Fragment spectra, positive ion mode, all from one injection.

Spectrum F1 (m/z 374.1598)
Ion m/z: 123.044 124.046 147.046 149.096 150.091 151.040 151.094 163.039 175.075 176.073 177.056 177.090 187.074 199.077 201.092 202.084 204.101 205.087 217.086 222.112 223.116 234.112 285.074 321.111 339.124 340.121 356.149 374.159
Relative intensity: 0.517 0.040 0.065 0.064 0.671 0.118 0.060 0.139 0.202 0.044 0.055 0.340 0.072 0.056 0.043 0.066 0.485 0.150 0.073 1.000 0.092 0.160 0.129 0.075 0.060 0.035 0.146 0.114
ann: [C7H7O2+] - - [C10H13O+] [C9H12NO+] - - [C9H7O3+] [C11H11O2+] - - [C11H13O2+] [C12H11O2+] - - - [C12H14NO2+] [C12H13O3+] [C13H13O3+] [C12H16NO3+] - [C13H16NO3+] [C16H13O5+] [C20H17O4+] [C20H19O5+] - [C20H22NO5+] [C20H24NO6+ precursor]
Interpretation: Likely formula C20H23NO6 ([M+H]+, ion C20H24NO6+). Likely class: Flavonoids. Confidence 0.97. tR 3.3 min.
Candidates for C20H23NO6 [M+H]+, with the chance of each: Oc1ccc(C2Oc3cc(O)c(C4CCCCN4)c(O)c3CC2O)cc1O (in silico): 8%; Oc1ccc(C2Oc3c(c(O)cc(O)c3C3CCCCN3)CC2O)cc1O (in silico): 4%; other: 88%

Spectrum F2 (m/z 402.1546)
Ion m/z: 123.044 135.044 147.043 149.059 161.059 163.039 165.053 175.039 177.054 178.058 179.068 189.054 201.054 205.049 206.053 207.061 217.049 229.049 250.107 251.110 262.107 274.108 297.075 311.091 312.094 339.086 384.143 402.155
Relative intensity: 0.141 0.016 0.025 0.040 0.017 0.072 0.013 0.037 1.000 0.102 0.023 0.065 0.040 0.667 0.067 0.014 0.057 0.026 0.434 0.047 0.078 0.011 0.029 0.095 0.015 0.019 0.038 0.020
ann: [C7H7O2+] [C8H7O2+] - - [C10H9O2+] [C9H7O3+] - [C10H7O3+] [C10H9O3+] - - [C11H9O3+] - [C11H9O4+] - - - - [C13H16NO4+] - [C14H16NO4+] [C15H16NO4+] - [C18H15O5+] - - [C21H22NO6+] [C21H24NO7+ precursor]
Interpretation: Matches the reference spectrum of Puerins I-IV. Formula C21H23NO7, ion [M+H]+, structure CCN1C(=O)CCC1c1c(O)cc(O)c2c1OC(c1ccc(O)c(O)c1)C(O)C2. (Flavonoids). tR 3.7 min.

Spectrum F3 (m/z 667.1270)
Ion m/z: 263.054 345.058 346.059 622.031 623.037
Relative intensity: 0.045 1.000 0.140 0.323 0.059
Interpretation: No annotation. tR 1.6 min.

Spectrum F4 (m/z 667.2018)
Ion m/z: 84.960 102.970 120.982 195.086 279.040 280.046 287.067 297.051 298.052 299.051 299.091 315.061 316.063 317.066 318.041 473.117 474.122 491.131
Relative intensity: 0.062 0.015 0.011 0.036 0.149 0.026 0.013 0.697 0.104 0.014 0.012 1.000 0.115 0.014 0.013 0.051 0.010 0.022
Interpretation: Not annotated. tR 2.1 min.

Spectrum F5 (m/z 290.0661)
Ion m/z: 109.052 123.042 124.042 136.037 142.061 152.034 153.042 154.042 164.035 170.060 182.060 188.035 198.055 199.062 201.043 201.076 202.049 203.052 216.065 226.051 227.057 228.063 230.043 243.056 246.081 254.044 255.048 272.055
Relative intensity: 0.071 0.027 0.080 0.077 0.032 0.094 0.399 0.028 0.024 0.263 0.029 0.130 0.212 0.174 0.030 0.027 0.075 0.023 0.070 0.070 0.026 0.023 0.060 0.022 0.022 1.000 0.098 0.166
ann: - - - - - [C7H6NO3+] [C7H7NO3+•] - - [C11H8NO+] - [C10H6NO3+] [C12H8NO2+] [C12H9NO2+•] - - [C11H8NO3+] - [C12H10NO3+] - - - [C12H8NO4+] - - [C14H8NO4+] - [C14H10NO5+]
Interpretation: Likely formula C14H11NO6 ([M+H]+, ion C14H12NO6+). Likely class: Benzene and substituted derivatives. Confidence 0.98. tR 3.6 min.
Candidates for C14H11NO6 [M+H]+, with the chance of each: 5-(3-carboxy-4-hydroxyanilino)-2-hydroxybenzoic acid, O=C(O)c1cc(Nc2ccc(O)c(C(=O)O)c2)ccc1O: 18%; other: 82%

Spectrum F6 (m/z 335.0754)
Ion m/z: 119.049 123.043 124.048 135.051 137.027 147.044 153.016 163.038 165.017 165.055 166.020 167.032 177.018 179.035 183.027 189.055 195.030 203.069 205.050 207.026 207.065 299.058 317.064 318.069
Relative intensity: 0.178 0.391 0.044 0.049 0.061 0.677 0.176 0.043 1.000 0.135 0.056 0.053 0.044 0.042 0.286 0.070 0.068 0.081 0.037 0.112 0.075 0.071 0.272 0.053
ann: [C8H7O+] [C7H7O2+] - - - [C9H7O2+] - [C9H7O3+] [C8H5O4+] [C9H9O3+] - - [C9H5O4+] [C9H7O4+] [C8H7O5+] [C11H9O3+] - [C12H11O3+] - - [C11H11O4+] - [C16H13O7+] -
Interpretation: Likely formula C16H14O8 ([M+H]+, ion C16H15O8+). Likely class: Flavonoids. Confidence 0.99. tR 3.1 min.
Candidates for C16H14O8 [M+H]+, with the chance of each: O=C(O)c1c(O)cc(O)c2c1OC(c1ccc(O)c(O)c1)C(O)C2 (in silico): 8%; O=C(O)c1c(O)cc2c(c1O)CC(O)C(c1ccc(O)c(O)c1)O2 (in silico): 3%; other: 89%

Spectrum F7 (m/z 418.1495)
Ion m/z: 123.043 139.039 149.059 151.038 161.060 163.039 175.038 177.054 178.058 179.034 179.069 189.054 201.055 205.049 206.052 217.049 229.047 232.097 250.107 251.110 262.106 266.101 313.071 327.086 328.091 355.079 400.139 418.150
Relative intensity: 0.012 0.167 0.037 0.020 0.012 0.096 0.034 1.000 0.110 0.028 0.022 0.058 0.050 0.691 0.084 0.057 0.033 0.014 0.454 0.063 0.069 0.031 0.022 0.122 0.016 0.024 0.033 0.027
ann: [C7H7O2+] [C7H7O3+] - - [C10H9O2+] [C9H7O3+] [C10H7O3+] [C10H9O3+] - - - [C11H9O3+] [C12H9O3+] [C11H9O4+] - [C12H9O4+] - - [C13H16NO4+] - - - - - - - - [C21H24NO8+ precursor]
Interpretation: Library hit: N-ethyl-2-pyrrolidinone substituted flavan-3-ols (three hydroxy groups on B-ring); C21H23NO8; [M+H]+; CCN1C(=O)CCC1c1c(O)cc(O)c2c1OC(c1cc(O)c(O)c(O)c1)C(O)C2. Belongs to Phenylpropanoids and polyketides / Flavonoids. tR 3.5 min.

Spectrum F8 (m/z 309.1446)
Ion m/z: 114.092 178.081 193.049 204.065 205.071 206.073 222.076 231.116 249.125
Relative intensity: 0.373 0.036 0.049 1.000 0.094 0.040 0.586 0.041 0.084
ann: [C6H12NO+] - [C10H9O4+] [C11H10NO3+] - - [C11H12NO4+] - -
Interpretation: Likely formula C15H20N2O5 ([M+H]+, ion C15H21N2O5+). Likely class: Benzene and substituted derivatives. Confidence 0.99. tR 3.2 min.

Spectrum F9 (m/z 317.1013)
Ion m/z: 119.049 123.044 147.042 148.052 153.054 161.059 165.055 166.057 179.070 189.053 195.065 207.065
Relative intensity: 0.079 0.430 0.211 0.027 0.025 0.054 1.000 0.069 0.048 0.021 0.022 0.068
ann: [C8H7O+] [C7H7O2+] - - [C8H9O3+] [C10H9O2+] [C9H9O3+] - [C10H11O3+] - - [C11H11O4+]
Interpretation: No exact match. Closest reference: 3`,4,4`,5,7-Pentahydroxyflavan, Oc1cc(O)c2c(c1)OC(c1ccc(O)c(O)c1)CC2O ([M+H]+ 291.0863), shifted by +26.0157 (+C2H2). Ion C17H17O6+, neutral C17H16O6. Most simply C2H2 more (two carbons and a double bond), position undetermined. The scaffold is a hypothesis. tR 2.0 min.

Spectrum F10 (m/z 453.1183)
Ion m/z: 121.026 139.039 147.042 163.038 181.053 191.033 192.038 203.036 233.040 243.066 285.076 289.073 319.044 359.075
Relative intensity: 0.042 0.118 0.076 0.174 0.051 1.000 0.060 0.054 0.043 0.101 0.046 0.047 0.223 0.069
ann: - [C7H7O3+] - [C9H7O3+] - [C10H7O4+] - - - - [C16H13O5+] - [C15H11O8+] [C18H15O8+]
Interpretation: Likely formula C24H20O9 ([M+H]+, ion C24H21O9+). Likely class: Flavonoids. Confidence 0.94. tR 3.7 min.
Candidates for C24H20O9 [M+H]+, with the chance of each: Cinchonain-Ib, O=C1CC(c2ccc(O)c(O)c2)c2c(cc(O)c3c2OC(c2ccc(O)c(O)c2)C(O)C3)O1: 6%; O=C1CC(c2ccc(O)cc2)c2c(cc(O)c3c2OC(c2cc(O)c(O)c(O)c2)C(O)C3)O1 (in silico): 4%; other: 90%

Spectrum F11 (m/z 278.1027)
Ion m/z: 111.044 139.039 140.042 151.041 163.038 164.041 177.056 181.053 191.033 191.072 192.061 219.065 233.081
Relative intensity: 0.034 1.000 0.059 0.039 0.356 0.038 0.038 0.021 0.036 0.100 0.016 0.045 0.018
ann: - [C7H7O3+] - - [C9H7O3+] - - - - - - [C12H11O4+] -
Interpretation: Best ion formula, uncertain: C14H16NO5+. Confidence 0.83. tR 3.2 min.

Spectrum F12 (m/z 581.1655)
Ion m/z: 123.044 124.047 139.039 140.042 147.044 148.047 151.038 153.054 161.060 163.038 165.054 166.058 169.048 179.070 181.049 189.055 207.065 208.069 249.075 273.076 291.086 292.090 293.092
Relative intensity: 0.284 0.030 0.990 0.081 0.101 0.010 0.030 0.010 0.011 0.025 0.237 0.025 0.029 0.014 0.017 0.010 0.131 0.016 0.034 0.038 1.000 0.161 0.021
ann: [C7H7O2+] - [C7H7O3+] - [C9H7O2+] - - - - - [C9H9O3+] - - - - - [C11H11O4+] - - - [C15H15O6+] - -
Interpretation: Composition C30H29O12+; not identified further. Likely class: Flavonoids. Confidence 1.00. tR 3.1 min.

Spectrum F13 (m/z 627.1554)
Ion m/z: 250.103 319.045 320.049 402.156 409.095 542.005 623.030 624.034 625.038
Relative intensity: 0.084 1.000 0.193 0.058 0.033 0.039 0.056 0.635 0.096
ann: - [C15H11O8+] - - - - - - -
Interpretation: Composition C27H31O17+; not identified further. Likely class: Flavonoids. Confidence 1.00. tR 3.5 min.

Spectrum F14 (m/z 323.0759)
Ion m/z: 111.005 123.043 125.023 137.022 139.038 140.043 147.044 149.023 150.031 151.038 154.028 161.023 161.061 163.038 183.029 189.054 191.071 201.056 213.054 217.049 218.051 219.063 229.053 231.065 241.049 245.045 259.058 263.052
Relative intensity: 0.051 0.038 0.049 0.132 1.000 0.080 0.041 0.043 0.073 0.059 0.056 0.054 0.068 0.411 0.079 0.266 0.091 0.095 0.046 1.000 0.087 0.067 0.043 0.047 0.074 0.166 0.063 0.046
ann: - - [C6H5O3+] [C7H5O3+] [C7H7O3+] - [C9H7O2+] [C8H5O3+] - [C8H7O3+] - [C9H5O3+] - [C9H7O3+] [C8H7O5+] [C11H9O3+] [C11H11O3+] - [C13H9O3+] [C12H9O4+] - - - [C13H11O4+] [C14H9O4+] [C13H9O5+] [C14H11O5+] -
Interpretation: Likely formula C15H14O8 ([M+H]+, ion C15H15O8+). Confidence 0.98. tR 1.5 min.
Candidates for C15H14O8 [M+H]+, with the chance of each: O=C(O)CC1OC(=O)C=C1C1Oc2cc(O)cc(O)c2CC1O: 24%; O=C1C=C(C2Oc3cc(O)cc(O)c3CC2O)CC(C(=O)O)O1: 11%; O=C(O)CC12OC(=O)CC1OC1Cc3c(O)cc(O)cc3OC12: 8%; Leucodelphinidin, Oc1cc(O)c2c(c1)OC(c1cc(O)c(O)c(O)c1)C(O)C2O: 6%; Oc1cc(O)c(C2Oc3cc(O)cc(O)c3C(O)C2O)c(O)c1: 4%; other: 47%

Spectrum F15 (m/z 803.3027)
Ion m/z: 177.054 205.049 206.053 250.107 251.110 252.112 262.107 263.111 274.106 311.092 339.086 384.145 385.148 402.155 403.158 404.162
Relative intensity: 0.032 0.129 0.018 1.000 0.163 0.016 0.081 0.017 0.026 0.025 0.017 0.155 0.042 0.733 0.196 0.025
ann: - [C11H9O4+] - [C13H16NO4+] - - [C14H16NO4+] - - - - [C21H22NO6+] - [C21H24NO7+] - -
Interpretation: Composition C42H47N2O14+; not identified further. Likely class: Flavonoids. Confidence 0.97. tR 3.6 min.

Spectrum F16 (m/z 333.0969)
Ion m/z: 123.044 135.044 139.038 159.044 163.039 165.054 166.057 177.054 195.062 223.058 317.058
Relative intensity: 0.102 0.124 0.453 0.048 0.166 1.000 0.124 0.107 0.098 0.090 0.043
ann: [C7H7O2+] [C8H7O2+] [C7H7O3+] [C10H7O2+] [C9H7O3+] [C9H9O3+] - [C10H9O3+] - - -
Interpretation: Likely formula C17H16O7 ([M+H]+, ion C17H17O7+). Confidence 0.98. tR 1.9 min.

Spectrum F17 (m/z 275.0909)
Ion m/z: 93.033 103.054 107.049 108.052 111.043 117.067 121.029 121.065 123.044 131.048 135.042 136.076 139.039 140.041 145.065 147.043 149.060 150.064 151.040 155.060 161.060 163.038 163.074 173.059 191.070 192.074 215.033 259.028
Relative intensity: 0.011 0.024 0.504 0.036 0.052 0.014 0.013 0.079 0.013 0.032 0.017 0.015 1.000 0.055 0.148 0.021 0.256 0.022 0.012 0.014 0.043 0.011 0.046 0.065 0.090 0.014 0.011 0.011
ann: [C6H5O+ from *c1ccc(O)cc1] [C8H7+] [C7H7O+ hydroxybenzyl] - [C6H7O2+] - - [C8H9O+] [C7H7O2+] - - - [C7H7O3+] - [C10H9O+] [C9H7O2+] [C9H9O2+] - - - [C10H9O2+] [C9H7O3+] [C10H11O2+] [C11H9O2+] [C11H11O3+] - - -
Interpretation: C15H14O5, seen as [M+H]+. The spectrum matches Afzelechin, Oc1ccc(C2Oc3cc(O)cc(O)c3CC2O)cc1 (MSI level 2). Class: Flavonoids. tR 3.4 min.

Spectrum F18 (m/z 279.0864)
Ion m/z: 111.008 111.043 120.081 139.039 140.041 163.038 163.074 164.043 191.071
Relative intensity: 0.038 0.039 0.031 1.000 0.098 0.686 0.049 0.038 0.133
ann: - - - [C7H7O3+] - [C9H7O3+] - - [C11H11O3+]
Interpretation: C14H14O6, seen as [M+H]+. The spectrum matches planchol A, CC12OC(=O)CC1C1Oc3cc(O)cc(O)c3CC1O2 (MSI level 2). Belongs to Organoheterocyclic compounds / Benzopyrans. tR 2.5 min.

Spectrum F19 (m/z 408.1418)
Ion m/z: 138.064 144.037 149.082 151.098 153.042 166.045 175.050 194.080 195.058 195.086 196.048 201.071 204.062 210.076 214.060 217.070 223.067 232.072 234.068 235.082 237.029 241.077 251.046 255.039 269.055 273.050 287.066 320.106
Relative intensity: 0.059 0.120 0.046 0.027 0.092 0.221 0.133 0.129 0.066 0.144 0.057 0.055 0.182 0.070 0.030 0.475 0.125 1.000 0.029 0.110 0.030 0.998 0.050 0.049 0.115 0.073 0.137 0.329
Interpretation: Unknown. tR 2.0 min.

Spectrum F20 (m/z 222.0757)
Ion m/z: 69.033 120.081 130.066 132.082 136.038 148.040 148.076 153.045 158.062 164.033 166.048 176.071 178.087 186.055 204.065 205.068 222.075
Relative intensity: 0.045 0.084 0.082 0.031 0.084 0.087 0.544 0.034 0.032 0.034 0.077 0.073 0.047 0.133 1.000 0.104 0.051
ann: [C4H5O+] [C8H10N+] [C9H8N+] - - [C8H6NO2+] [C9H10NO+] - - - - [C10H10NO2+] - [C11H8NO2+] [C11H10NO3+] - [C11H12NO4+ precursor]
Interpretation: Likely formula C11H11NO4 ([M+H]+, ion C11H12NO4+). Confidence 0.91. tR 2.9 min.
Candidates for C11H11NO4 [M+H]+, with the chance of each: 2-hydroxy-5-(2-methylprop-2-enoylamino)benzoic acid, C=C(C)C(=O)Nc1ccc(O)c(C(=O)O)c1: 15%; O=C1CCCNc2cc(C(=O)O)ccc2O1: 5%; 5-[[(E)-but-2-enoyl]amino]-2-hydroxybenzoic acid, CC=CC(=O)Nc1ccc(O)c(C(=O)O)c1: 4%; other: 76%

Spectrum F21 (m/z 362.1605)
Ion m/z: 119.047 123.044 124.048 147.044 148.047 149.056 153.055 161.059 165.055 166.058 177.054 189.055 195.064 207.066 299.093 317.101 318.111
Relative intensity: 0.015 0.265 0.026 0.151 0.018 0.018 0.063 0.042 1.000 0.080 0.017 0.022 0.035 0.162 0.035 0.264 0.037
ann: - [C7H7O2+] - [C9H7O2+] - - [C8H9O3+] [C10H9O2+] [C9H9O3+] - - - - [C11H11O4+] - [C17H17O6+] -
Interpretation: Composition C19H24NO6+; not identified further. Confidence 0.95. tR 3.0 min.

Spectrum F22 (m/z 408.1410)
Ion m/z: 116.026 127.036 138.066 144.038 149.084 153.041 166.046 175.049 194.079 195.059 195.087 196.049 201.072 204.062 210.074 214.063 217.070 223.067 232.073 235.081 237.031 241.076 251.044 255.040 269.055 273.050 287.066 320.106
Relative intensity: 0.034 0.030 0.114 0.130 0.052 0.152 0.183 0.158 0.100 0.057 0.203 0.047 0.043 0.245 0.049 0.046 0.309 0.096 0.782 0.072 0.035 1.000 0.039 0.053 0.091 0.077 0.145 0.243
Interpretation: Not annotated. tR 2.0 min.

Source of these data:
Source: Camellia sinensis
Acquired on: maXis
Brand: Numi
Strain: Pu'er tea
Material: dry tea leaves
Extract: ethanol-water (19:1)
Treatment: no brewing (dry leaves)
Method: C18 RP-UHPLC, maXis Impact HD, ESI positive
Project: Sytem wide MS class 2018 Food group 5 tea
Keywords: tea, food, GFOP
